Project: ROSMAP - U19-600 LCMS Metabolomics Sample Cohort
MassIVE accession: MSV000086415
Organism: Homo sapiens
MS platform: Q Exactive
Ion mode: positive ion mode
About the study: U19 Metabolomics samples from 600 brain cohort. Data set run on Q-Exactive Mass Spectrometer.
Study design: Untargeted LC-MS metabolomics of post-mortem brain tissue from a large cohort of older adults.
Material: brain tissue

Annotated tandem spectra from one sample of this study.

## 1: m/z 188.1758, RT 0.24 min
strong (>30%): 72.0815 [C4H10N+ from *CCCCN] 100.0762 [C5H10NO+ from *CCCNC(C)=O] 171.1493 [C9H19N2O+ (loss of NH3)] 188.1759 [precursor]
medium (5-30%): 58.0660 [C3H8N+ (loss of C6H14N2O)] 70.0659 [C4H8N+ (loss of C5H14N2O)] 84.0814 [C5H10N+ (loss of C4H12N2O)] 114.0917 [C6H12NO+ (loss of C3H10N2)] 117.1026 [C5H13N2O+ from *NCCCNC(C)=O] 119.0305 130.0865 147.0252 172.1526
weak (<5%): 60.0816 73.0849 84.0450 101.0795 112.1125 [C7H14N+ (loss of C2H8N2O)] 116.0710 129.1024 [C6H13N2O+ from *CNCCCNC(C)=O] 131.1180 [C6H15N2O+ from *CNCCCNC(C)=O] 161.0521
ID: [M+H]+ of N1-Acetylspermidine (C9H21N3O); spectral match. CC(=O)NCCCNCCCCN Isomers are not excluded. Compound class: Organic acids and derivatives > Carboximidic acids and derivatives.

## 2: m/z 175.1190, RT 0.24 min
strong (>30%): 60.0564 70.0658 [C4H8N+ (loss of C2H7N3O2)] 116.0709 [C5H10NO2+ (loss of CH5N3)] 175.1190 [precursor]
medium (5-30%): 71.0692 72.0815 [C4H10N+ (loss of C2H5N3O2)] 112.0873 [C5H10N3+ (loss of CH5NO2)] 130.0976 [C5H12N3O+ (loss of CH3NO)] 158.0925 [C6H12N3O2+ (loss of NH3)]
weak (<5%): 74.0607 113.0713 114.1030 115.0869 117.0742 134.0190 157.1085 [C6H13N4O+ (loss of H2O)] 159.0764
ID: Composition C6H15N4O2+; not identified further.

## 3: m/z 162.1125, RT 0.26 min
strong (>30%): 162.1125 [precursor]
medium (5-30%): 60.0816 [C3H10N+ (loss of C4H6O3)] 85.0290 [C4H5O2+ (loss of C3H11NO)] 98.0605 [C5H8NO+ (loss of C2H8O2)] 102.0918 [C5H12NO+ (loss of C2H4O2)] 103.0394 [C4H7O3+ (loss of C3H9N)]
weak (<5%): 55.0186 57.0343 [C3H5O+ (loss of C4H11NO2)] 60.0452 [C2H6NO+ (loss of C5H10O2)] 61.0292 69.0342 [C4H5O+ (loss of C3H11NO2)] 70.0658 [C4H8N+ (loss of C3H8O3)] 84.0450 [C4H6NO+ (loss of C3H10O2)] 84.0814 [C5H10N+ (loss of C2H6O3)] 97.0289 100.0220 104.0428 116.0709 [C5H10NO2+ (loss of C2H6O)] 120.9664 127.0393 130.0865 144.0656
ID: Composition C7H16NO3+; not identified further.

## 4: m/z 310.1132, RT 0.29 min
strong (>30%): 121.0287 [C7H5O2+ (loss of C4H15NO7)] 167.0340 [C8H7O4+ (loss of C3H13NO5)] 197.0445 [C9H9O5+ (loss of C2H11NO4)] 274.0921 [C11H16NO7+ (loss of 2 H2O)] 292.1026 [C11H18NO8+ (loss of H2O)]
medium (5-30%): 60.0452 [C2H6NO+] 84.0450 [C4H6NO+] 103.0394 [C4H7O3+] 112.0397 [C5H6NO2+ (loss of C6H14O7)] 126.0551 [C6H8NO2+ (loss of C5H12O7)] 130.0500 [C5H8NO3+ (loss of C6H12O6)] 136.0394 [C7H6NO2+ (loss of C4H14O7)] 151.0391 [C8H7O3+ (loss of C3H13NO6)] 154.0500 [C7H8NO3+ (loss of C4H12O6)] 166.0500 [C8H8NO3+ (loss of C3H12O6)] 172.0604 [C7H10NO4+ (loss of C4H10O5)] 179.0340 [C9H7O4+ (loss of C2H13NO5)] 196.0605 [C9H10NO4+ (loss of C2H10O5)] 214.0710 [C9H12NO5+ (loss of C2H8O4)] 226.0710 232.0816 [C9H14NO6+ (loss of C2H6O3)] 256.0816 [C11H14NO6+ (loss of 3 H2O)]
ID: Putatively N-acetylneuraminate (C11H19NO9, [M+H]+): CC(O)=NC1C(O)CC(O)(C(=O)O)OC1C(O)C(O)CO Could also be Aceneuramic acid (CC(=O)NC(C(O)CC(=O)C(=O)O)C(O)C(O)C(O)CO).

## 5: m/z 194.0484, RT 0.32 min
strong (>30%): 112.0219 [C5H6NS+ (loss of CH6O4)] 130.0323 [C5H8NOS+ (loss of CH2O2 + H2O)] 158.0271 [C6H8NO2S+ (loss of 2 H2O)]
medium (5-30%): 56.0503 [C3H6N+ (loss of C3H6O4S)] 70.0658 [C4H8N+ (loss of C2H4O4S)] 84.0450 [C4H6NO+ (loss of C2H6O3S)] 84.0814 [C5H10N+ (loss of CH2O4S)] 86.0970 [C5H12N+ (loss of CO4S)] 88.0221 [C3H6NS+ (loss of C3H6O4)] 100.0220 [C4H6NS+ (loss of C2H6O4)] 102.0376 [C4H8NS+ (loss of C2H4O4)] 129.1025 131.0357 136.0619 146.0271 [C5H8NO2S+ (loss of CH4O2)] 153.0407 159.0306 172.0457 176.0377 [C6H10NO3S+ (loss of H2O)]
weak (<5%): 72.0815 [C4H10N+ (loss of C2H2O4S)] 130.0866 [C6H12NO2+ (loss of O2S)] 194.0483 [precursor]
ID: C6H12NO4S+; most likely C6H11NO4S as [M+H]+. No structure assigned. Class: Carboxylic acids and derivatives.
Chance of each structure for C6H11NO4S [M+H]+: 2-(1,2-dihydroxyethyl)-1,3-thiazolidine-4-carboxylic acid, O=C(O)C1CSC(C(O)CO)N1: 10% | none of these: 90%

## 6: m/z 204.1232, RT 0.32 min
strong (>30%): 85.0290 [C4H5O2+ (loss of C5H13NO2)] 204.1231 [precursor]
medium (5-30%): 60.0816 [C3H10N+ (loss of C6H8O4)] 84.0450 [C4H6NO+ (loss of C5H12O3)] 84.0814 [C5H10N+ (loss of C4H8O4)] 120.0810 [C8H10N+ (loss of CH8O4)] 142.0322 145.0496 [C6H9O4+ (loss of C3H9N)]
weak (<5%): 60.0452 72.0815 86.0323 88.0399 97.0289 102.0554 109.0288 129.1024 133.0077 133.9661 144.1019 151.0182 151.9767 160.0427
ID: Composition C9H18NO4+; not identified further. Class: Carboxylic acids and derivatives.

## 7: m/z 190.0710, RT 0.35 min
strong (>30%): 84.0450 [C4H6NO+ (loss of C3H6O4)] 130.0500 [C5H8NO3+ from *CC(NC(C)=O)C(=O)O]
medium (5-30%): 102.0554 [C4H8NO2+ (loss of C3H4O3)] 128.9509 131.0533 146.9614 148.0605 [C5H10NO4+ (loss of C2H2O)]
weak (<5%): 72.0815 74.0607 85.0402 105.9352 118.0866 144.0656 [C6H10NO3+ (loss of CH2O2)] 149.9611 172.0605 [C7H10NO4+ (loss of H2O)]
ID: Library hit: N-acetyl-dl-glutamic acid; C7H11NO5; [M+H]+; CC(=O)NC(CCC(=O)O)C(=O)O. No standard was run, so an isomer is possible. Compound class: Organic acids and derivatives > Carboxylic acids and derivatives.

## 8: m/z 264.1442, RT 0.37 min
strong (>30%): 200.1281 [C10H18NO3+ (loss of CH2O2 + H2O)] 228.1230 [C11H18NO4+ (loss of 2 H2O)] 246.1336 [C11H20NO5+ (loss of H2O)]
medium (5-30%): 86.0970 [C5H12N+ (loss of C6H10O6)] 87.0320 88.0398 [C3H6NO2+ (loss of C8H16O4)] 131.0578 132.1020 [C6H14NO2+ (loss of C5H8O4)] 182.1176 [C10H16NO2+ (loss of CH6O4)] 201.1316 218.1387 [C10H20NO4+ (loss of CH2O2)] 229.1265 247.1370
weak (<5%): 98.0969 [C6H12N+ (loss of C5H10O6)] 108.0448 128.1072 [C7H14NO+ (loss of C4H8O5)] 154.0498 164.1071 [C10H14NO+ (loss of CH8O5)] 190.0710 [C7H12NO5+ (loss of C4H10O)] 210.1125 [C11H16NO3+ (loss of 3 H2O)] 219.1422 264.1440 [precursor]
ID: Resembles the [M+H]+ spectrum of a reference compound (CC(C)CC(NC(C=O)C(O)C(O)C(O)CO)C(=O)O, m/z 294.1547); the precursor differs by -CH2O. 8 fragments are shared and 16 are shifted. Formula C11H21NO6, [M+H]+. The link is tentative.
